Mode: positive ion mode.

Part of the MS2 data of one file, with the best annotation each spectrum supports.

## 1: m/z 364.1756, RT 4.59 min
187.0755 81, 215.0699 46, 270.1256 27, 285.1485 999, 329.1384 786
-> Best ion formula, uncertain: C19H26NO6+. Estimated probability 0.86.
Fragment ions: 329.1384 = C19H21O5+ (loss of H2O + NH3); 285.1485 = C18H21O3+ (loss of CH5NO3); 215.0699 = C13H11O3+; 187.0755 = C12H11O2+

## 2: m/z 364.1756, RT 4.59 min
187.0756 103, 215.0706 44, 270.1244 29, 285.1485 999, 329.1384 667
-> Best ion formula, uncertain: C19H26NO6+. Estimated probability 0.86.
Fragment ions: 329.1384 = C19H21O5+ (loss of H2O + NH3); 285.1485 = C18H21O3+ (loss of CH5NO3); 215.0706 = C13H11O3+; 187.0756 = C12H11O2+

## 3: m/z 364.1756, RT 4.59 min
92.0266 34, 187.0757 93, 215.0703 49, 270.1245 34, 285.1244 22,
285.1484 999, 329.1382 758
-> Best ion formula, uncertain: C19H26NO6+. Estimated probability 0.86.
Fragment ions: 329.1382 = C19H21O5+ (loss of H2O + NH3); 285.1484 = C18H21O3+ (loss of CH5NO3); 215.0703 = C13H11O3+; 187.0757 = C12H11O2+

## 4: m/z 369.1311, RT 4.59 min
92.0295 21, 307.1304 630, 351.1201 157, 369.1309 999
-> The ion is C19H22NaO6+. Estimated probability 0.93.
Fragment ions: 369.1309 = precursor; 351.1201 = C19H20NaO5+ (loss of H2O); 307.1304 = C18H20NaO3+ (loss of CH2O3)

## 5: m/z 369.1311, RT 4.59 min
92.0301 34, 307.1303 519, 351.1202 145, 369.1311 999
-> The ion is C19H22NaO6+. Estimated probability 0.93.
Fragment ions: 369.1311 = precursor; 351.1202 = C19H20NaO5+ (loss of H2O); 307.1303 = C18H20NaO3+ (loss of CH2O3)

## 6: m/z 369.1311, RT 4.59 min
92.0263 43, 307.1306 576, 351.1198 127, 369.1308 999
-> The ion is C19H22NaO6+. Estimated probability 0.93.
Fragment ions: 369.1308 = precursor; 351.1198 = C19H20NaO5+ (loss of H2O); 307.1306 = C18H20NaO3+ (loss of CH2O3)

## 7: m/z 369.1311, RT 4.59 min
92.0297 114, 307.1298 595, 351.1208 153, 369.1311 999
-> The ion is C19H22NaO6+. Estimated probability 0.93.
Fragment ions: 369.1311 = precursor; 351.1208 = C19H20NaO5+ (loss of H2O); 307.1298 = C18H20NaO3+ (loss of CH2O3)

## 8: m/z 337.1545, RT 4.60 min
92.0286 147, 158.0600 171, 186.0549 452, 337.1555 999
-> Likely formula C20H20N2O3 ([M+H]+, ion C20H21N2O3+). Estimated probability 0.96.
Fragment ions: 337.1555 = precursor; 186.0549 = C11H8NO2+; 158.0600 = C10H8NO+

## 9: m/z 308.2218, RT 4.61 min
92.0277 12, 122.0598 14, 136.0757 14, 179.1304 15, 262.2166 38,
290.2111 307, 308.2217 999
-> Likely formula C18H29NO3 ([M+H]+, ion C18H30NO3+). Estimated probability 0.98.
Chance of each structure for C18H29NO3 [M+H]+: 1-hydroxy-12-(5-hydroxy-6-methylpyridin-2-yl)dodecan-6-one, Cc1nc(CCCCCCC(=O)CCCCCO)ccc1O, p=0.06; 12-(4-hydroxyanilino)dodecanoic acid, O=C(O)CCCCCCCCCCCNc1ccc(O)cc1, p=0.04; O=C(O)CC1(CN2CC3(CCCCC3)CC2=O)CCCCC1, p=0.03; other, p=0.87
Fragment ions: 308.2217 = precursor; 290.2111 = C18H28NO2+ (loss of H2O); 262.2166 = C17H28NO+ (loss of CH2O2); 136.0757 = C8H10NO+; 122.0598 = C7H8NO+

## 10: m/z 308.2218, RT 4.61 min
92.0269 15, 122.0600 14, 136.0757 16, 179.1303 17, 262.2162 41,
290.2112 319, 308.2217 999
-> Likely formula C18H29NO3 ([M+H]+, ion C18H30NO3+). Estimated probability 0.97.
Chance of each structure for C18H29NO3 [M+H]+: 1-hydroxy-12-(5-hydroxy-6-methylpyridin-2-yl)dodecan-6-one, Cc1nc(CCCCCCC(=O)CCCCCO)ccc1O, p=0.06; 12-(4-hydroxyanilino)dodecanoic acid, O=C(O)CCCCCCCCCCCNc1ccc(O)cc1, p=0.04; O=C(O)CC1(CN2CC3(CCCCC3)CC2=O)CCCCC1, p=0.03; other, p=0.87
Fragment ions: 308.2217 = precursor; 290.2112 = C18H28NO2+ (loss of H2O); 262.2162 = C17H28NO+ (loss of CH2O2); 136.0757 = C8H10NO+; 122.0600 = C7H8NO+

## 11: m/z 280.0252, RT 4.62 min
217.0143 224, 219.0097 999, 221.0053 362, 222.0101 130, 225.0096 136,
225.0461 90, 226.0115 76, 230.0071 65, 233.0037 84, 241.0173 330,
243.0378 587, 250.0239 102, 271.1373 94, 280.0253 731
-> Unassigned.

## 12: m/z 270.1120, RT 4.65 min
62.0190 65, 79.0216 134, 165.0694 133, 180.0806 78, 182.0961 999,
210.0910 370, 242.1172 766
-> Likely formula C16H15NO3 ([M+H]+, ion C16H16NO3+). Estimated probability 0.98.
Fragment ions: 242.1172 = C15H16NO2+ (loss of CO); 210.0910 = C14H12NO+ (loss of C2H4O2); 182.0961 = C13H12N+ (loss of C3H4O3); 180.0806 = C13H10N+ (loss of C3H6O3); 165.0694 = C13H9+

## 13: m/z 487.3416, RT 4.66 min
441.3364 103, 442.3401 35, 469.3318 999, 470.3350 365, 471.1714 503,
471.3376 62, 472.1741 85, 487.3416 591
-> Likely formula C30H46O5 ([M+H]+, ion C30H47O5+). Likely class: Prenol lipids. Estimated probability 0.95.
Fragment ions: 487.3416 = precursor; 469.3318 = C30H45O4+ (loss of H2O); 441.3364 = C29H45O3+ (loss of CH2O2)

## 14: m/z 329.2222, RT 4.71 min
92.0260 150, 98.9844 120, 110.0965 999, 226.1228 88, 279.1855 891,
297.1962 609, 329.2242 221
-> The ion is C20H29N2O2+. Estimated probability 0.96.
Fragment ions: 329.2242 = precursor; 297.1962 = C19H25N2O+ (loss of CH4O); 279.1855 = C19H23N2+ (loss of CH6O2); 226.1228 = C15H16NO+; 110.0965 = C7H12N+; 92.0260 = C6H4O+•

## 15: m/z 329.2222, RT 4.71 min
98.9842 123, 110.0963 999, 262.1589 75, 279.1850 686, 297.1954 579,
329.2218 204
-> The ion is C20H29N2O2+. Estimated probability 0.96.
Fragment ions: 329.2218 = precursor; 297.1954 = C19H25N2O+ (loss of CH4O); 279.1850 = C19H23N2+ (loss of CH6O2); 262.1589 = C19H20N+ (loss of CH9NO2); 110.0963 = C7H12N+

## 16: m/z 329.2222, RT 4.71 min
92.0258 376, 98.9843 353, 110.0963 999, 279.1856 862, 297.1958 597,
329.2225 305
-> The ion is C20H29N2O2+. Estimated probability 0.96.
Fragment ions: 329.2225 = precursor; 297.1958 = C19H25N2O+ (loss of CH4O); 279.1856 = C19H23N2+ (loss of CH6O2); 110.0963 = C7H12N+; 92.0258 = C6H4O+•

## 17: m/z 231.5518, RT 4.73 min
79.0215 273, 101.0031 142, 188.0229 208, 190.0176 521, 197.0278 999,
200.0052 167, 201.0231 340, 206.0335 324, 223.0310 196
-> No annotation.

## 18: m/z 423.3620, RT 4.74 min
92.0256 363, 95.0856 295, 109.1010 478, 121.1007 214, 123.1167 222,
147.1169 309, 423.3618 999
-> Best ion formula, uncertain: C30H47O+. Estimated probability 0.73.
Fragment ions: 423.3618 = precursor; 147.1169 = C11H15+; 123.1167 = C9H15+; 121.1007 = C9H13+; 109.1010 = C8H13+; 95.0856 = C7H11+; 92.0256 = C6H4O+•

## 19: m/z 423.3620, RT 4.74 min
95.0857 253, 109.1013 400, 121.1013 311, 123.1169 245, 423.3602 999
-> The ion is C30H47O+. Likely class: Prenol lipids. Estimated probability 0.99.
Chance of each structure for C30H46O [M+H]+: CC1CCC2(C)CCC3(C)C(=CC=C4C5(C)CCC(=O)C(C)(C)C5CCC43C)C2C1C, p=0.07; CC1(CO)CCC2(C)CCC3(C)C(=CC=C4C5(C)CC=CC(C)(C)C5CCC43C)C2C1, p=0.05; C=C1CCC(C(C)=O)CC1=CC=C1CCCC2CC1CCC2C(C)C=CC(C)C(C)C, p=0.03; other, p=0.85
Fragment ions: 423.3602 = precursor; 123.1169 = C9H15+; 121.1013 = C9H13+; 109.1013 = C8H13+; 95.0857 = C7H11+

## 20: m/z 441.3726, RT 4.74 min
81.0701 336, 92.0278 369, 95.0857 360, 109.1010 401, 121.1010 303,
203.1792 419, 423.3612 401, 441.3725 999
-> The ion is C30H49O2+. Likely class: Prenol lipids. Estimated probability 1.00.
Fragment ions: 441.3725 = precursor; 423.3612 = C30H47O+ (loss of H2O); 203.1792 = C15H23+; 121.1010 = C9H13+; 109.1010 = C8H13+; 95.0857 = C7H11+; 81.0701 = C6H9+
